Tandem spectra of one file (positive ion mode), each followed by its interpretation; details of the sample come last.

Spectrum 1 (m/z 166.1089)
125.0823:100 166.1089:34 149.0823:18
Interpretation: Ion formula C7H12N5+; adduct and structure open. Estimated probability 1.00. tR 3 s.
Fragment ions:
- m/z 125.0823 C5H9N4+ (loss of C2H3N)
- m/z 149.0823 C7H9N4+ (loss of NH3)
- m/z 166.1089 precursor

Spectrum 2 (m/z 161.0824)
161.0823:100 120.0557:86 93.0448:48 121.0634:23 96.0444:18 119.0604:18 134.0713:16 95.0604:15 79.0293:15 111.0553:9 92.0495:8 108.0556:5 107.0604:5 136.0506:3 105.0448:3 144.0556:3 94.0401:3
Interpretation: Ion formula C8H9N4+; adduct and structure open. Estimated probability 1.00. tR 8 s.
Fragment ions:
- m/z 79.0293 C4H3N2+ (loss of C4H6N2)
- m/z 92.0495 C6H6N+ (loss of C2H3N3)
- m/z 93.0448 C5H5N2+ (loss of C3H4N2)
- m/z 95.0604 C5H7N2+ (loss of C3H2N2)
- m/z 107.0604 C6H7N2+ (loss of C2H2N2)
- m/z 108.0556 C5H6N3+ (loss of C3H3N)
- m/z 119.0604 C7H7N2+ (loss of CH2N2)
- m/z 120.0557 C6H6N3+ (loss of C2H3N)
- m/z 121.0634 C6H7N3+•
- m/z 134.0713 C7H8N3+ (loss of HCN)
- m/z 161.0823 precursor

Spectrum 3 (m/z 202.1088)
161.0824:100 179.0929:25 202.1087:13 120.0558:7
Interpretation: Ion formula C10H12N5+; adduct and structure open. Estimated probability 1.00. tR 8 s.
Fragment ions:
- m/z 120.0558 C6H6N3+ (loss of C4H6N2)
- m/z 161.0824 C8H9N4+ (loss of C2H3N)
- m/z 202.1087 precursor

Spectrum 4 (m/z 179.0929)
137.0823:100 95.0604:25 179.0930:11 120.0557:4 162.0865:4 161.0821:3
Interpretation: Ion formula C8H11N4O+; adduct and structure open. Estimated probability 1.00. tR 8 s.
Fragment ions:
- m/z 95.0604 C5H7N2+ (loss of C3H4N2O)
- m/z 120.0557 C6H6N3+ (loss of C2H5NO)
- m/z 137.0823 C6H9N4+ (loss of C2H2O)
- m/z 179.0930 precursor

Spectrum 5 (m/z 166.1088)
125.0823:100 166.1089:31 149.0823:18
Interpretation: Ion formula C7H12N5+; adduct and structure open. Estimated probability 1.00. tR 9 s.
Fragment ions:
- m/z 125.0823 C5H9N4+ (loss of C2H3N)
- m/z 149.0823 C7H9N4+ (loss of NH3)
- m/z 166.1089 precursor

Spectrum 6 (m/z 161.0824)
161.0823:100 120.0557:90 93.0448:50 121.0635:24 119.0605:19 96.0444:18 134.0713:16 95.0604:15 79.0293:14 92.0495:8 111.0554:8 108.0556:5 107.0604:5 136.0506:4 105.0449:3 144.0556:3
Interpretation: Ion formula C8H9N4+; adduct and structure open. Estimated probability 1.00. tR 13 s.
Fragment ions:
- m/z 79.0293 C4H3N2+ (loss of C4H6N2)
- m/z 92.0495 C6H6N+ (loss of C2H3N3)
- m/z 93.0448 C5H5N2+ (loss of C3H4N2)
- m/z 95.0604 C5H7N2+ (loss of C3H2N2)
- m/z 107.0604 C6H7N2+ (loss of C2H2N2)
- m/z 108.0556 C5H6N3+ (loss of C3H3N)
- m/z 119.0605 C7H7N2+ (loss of CH2N2)
- m/z 120.0557 C6H6N3+ (loss of C2H3N)
- m/z 121.0635 C6H7N3+•
- m/z 134.0713 C7H8N3+ (loss of HCN)
- m/z 161.0823 precursor

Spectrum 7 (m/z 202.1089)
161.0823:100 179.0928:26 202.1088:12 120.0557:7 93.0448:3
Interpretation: Ion formula C10H12N5+; adduct and structure open. Estimated probability 0.99. tR 13 s.
Fragment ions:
- m/z 120.0557 C6H6N3+ (loss of C4H6N2)
- m/z 161.0823 C8H9N4+ (loss of C2H3N)
- m/z 202.1088 precursor

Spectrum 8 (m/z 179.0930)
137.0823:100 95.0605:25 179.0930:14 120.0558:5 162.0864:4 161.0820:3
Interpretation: Ion formula C8H11N4O+; adduct and structure open. Estimated probability 1.00. tR 14 s.
Fragment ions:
- m/z 95.0605 C5H7N2+ (loss of C3H4N2O)
- m/z 120.0558 C6H6N3+ (loss of C2H5NO)
- m/z 137.0823 C6H9N4+ (loss of C2H2O)
- m/z 179.0930 precursor

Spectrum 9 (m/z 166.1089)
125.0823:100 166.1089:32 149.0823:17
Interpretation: Ion formula C7H12N5+; adduct and structure open. Estimated probability 1.00. tR 14 s.
Fragment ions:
- m/z 125.0823 C5H9N4+ (loss of C2H3N)
- m/z 149.0823 C7H9N4+ (loss of NH3)
- m/z 166.1089 precursor

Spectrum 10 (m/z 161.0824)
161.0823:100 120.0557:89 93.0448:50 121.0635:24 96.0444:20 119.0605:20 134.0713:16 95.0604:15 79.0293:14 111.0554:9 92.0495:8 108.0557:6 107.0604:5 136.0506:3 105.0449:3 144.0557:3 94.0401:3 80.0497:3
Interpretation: Ion formula C8H9N4+; adduct and structure open. Estimated probability 1.00. tR 18 s.
Fragment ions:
- m/z 79.0293 C4H3N2+ (loss of C4H6N2)
- m/z 92.0495 C6H6N+ (loss of C2H3N3)
- m/z 93.0448 C5H5N2+ (loss of C3H4N2)
- m/z 95.0604 C5H7N2+ (loss of C3H2N2)
- m/z 107.0604 C6H7N2+ (loss of C2H2N2)
- m/z 108.0557 C5H6N3+ (loss of C3H3N)
- m/z 119.0605 C7H7N2+ (loss of CH2N2)
- m/z 120.0557 C6H6N3+ (loss of C2H3N)
- m/z 121.0635 C6H7N3+•
- m/z 134.0713 C7H8N3+ (loss of HCN)
- m/z 161.0823 precursor

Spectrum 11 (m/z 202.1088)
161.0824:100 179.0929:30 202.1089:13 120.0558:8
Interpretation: Ion formula C10H12N5+; adduct and structure open. Estimated probability 1.00. tR 18 s.
Fragment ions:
- m/z 120.0558 C6H6N3+ (loss of C4H6N2)
- m/z 161.0824 C8H9N4+ (loss of C2H3N)
- m/z 202.1089 precursor

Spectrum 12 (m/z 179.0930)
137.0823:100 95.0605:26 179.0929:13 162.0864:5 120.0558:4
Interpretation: Ion formula C8H11N4O+; adduct and structure open. Estimated probability 1.00. tR 19 s.
Fragment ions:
- m/z 95.0605 C5H7N2+ (loss of C3H4N2O)
- m/z 137.0823 C6H9N4+ (loss of C2H2O)
- m/z 179.0929 precursor

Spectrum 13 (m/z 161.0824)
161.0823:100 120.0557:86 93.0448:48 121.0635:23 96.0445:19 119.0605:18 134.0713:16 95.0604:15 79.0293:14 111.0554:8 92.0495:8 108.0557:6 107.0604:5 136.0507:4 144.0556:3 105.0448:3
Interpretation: Ion formula C8H9N4+; adduct and structure open. Estimated probability 1.00. tR 23 s.
Fragment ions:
- m/z 79.0293 C4H3N2+ (loss of C4H6N2)
- m/z 92.0495 C6H6N+ (loss of C2H3N3)
- m/z 93.0448 C5H5N2+ (loss of C3H4N2)
- m/z 95.0604 C5H7N2+ (loss of C3H2N2)
- m/z 107.0604 C6H7N2+ (loss of C2H2N2)
- m/z 108.0557 C5H6N3+ (loss of C3H3N)
- m/z 119.0605 C7H7N2+ (loss of CH2N2)
- m/z 120.0557 C6H6N3+ (loss of C2H3N)
- m/z 121.0635 C6H7N3+•
- m/z 134.0713 C7H8N3+ (loss of HCN)
- m/z 161.0823 precursor

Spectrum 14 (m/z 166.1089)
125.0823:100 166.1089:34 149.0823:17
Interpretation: Ion formula C7H12N5+; adduct and structure open. Estimated probability 1.00. tR 24 s.
Fragment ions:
- m/z 125.0823 C5H9N4+ (loss of C2H3N)
- m/z 149.0823 C7H9N4+ (loss of NH3)
- m/z 166.1089 precursor

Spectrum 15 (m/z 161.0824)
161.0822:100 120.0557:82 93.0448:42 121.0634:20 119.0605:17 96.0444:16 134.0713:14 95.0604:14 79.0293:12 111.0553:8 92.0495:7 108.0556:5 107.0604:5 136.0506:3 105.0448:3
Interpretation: Ion formula C8H9N4+; adduct and structure open. Estimated probability 1.00. tR 28 s.
Fragment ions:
- m/z 79.0293 C4H3N2+ (loss of C4H6N2)
- m/z 92.0495 C6H6N+ (loss of C2H3N3)
- m/z 93.0448 C5H5N2+ (loss of C3H4N2)
- m/z 95.0604 C5H7N2+ (loss of C3H2N2)
- m/z 107.0604 C6H7N2+ (loss of C2H2N2)
- m/z 108.0556 C5H6N3+ (loss of C3H3N)
- m/z 119.0605 C7H7N2+ (loss of CH2N2)
- m/z 120.0557 C6H6N3+ (loss of C2H3N)
- m/z 121.0634 C6H7N3+•
- m/z 134.0713 C7H8N3+ (loss of HCN)
- m/z 161.0822 precursor

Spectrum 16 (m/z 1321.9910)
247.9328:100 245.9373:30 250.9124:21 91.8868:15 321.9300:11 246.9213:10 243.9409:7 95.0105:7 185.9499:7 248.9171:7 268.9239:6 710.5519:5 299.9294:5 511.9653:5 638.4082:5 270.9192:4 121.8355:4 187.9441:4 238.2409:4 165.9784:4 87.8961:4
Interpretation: Unassigned. tR 28 s.

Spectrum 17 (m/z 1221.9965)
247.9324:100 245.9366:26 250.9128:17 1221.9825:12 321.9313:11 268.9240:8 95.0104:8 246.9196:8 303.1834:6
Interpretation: Not annotated. tR 29 s.

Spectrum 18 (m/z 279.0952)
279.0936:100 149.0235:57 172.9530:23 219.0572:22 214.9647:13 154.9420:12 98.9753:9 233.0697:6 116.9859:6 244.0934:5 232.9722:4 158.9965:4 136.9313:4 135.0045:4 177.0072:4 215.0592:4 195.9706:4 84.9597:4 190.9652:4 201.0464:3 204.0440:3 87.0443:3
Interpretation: Unassigned. tR 29 s.

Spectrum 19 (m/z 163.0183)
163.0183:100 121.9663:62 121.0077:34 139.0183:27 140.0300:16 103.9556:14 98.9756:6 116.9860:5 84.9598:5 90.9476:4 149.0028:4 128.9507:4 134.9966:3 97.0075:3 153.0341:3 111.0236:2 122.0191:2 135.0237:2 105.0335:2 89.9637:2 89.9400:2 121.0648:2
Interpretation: Unassigned. tR 53 s.

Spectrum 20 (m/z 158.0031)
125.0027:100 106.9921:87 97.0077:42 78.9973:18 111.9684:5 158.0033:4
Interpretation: No annotation. tR 178 s.

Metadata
Mass spectrometer: Q Exactive
Study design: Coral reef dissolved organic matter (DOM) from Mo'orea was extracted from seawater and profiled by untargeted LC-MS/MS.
Method: Q Exactive LC-MS/MS, PPL extract
Run type: blank
Project: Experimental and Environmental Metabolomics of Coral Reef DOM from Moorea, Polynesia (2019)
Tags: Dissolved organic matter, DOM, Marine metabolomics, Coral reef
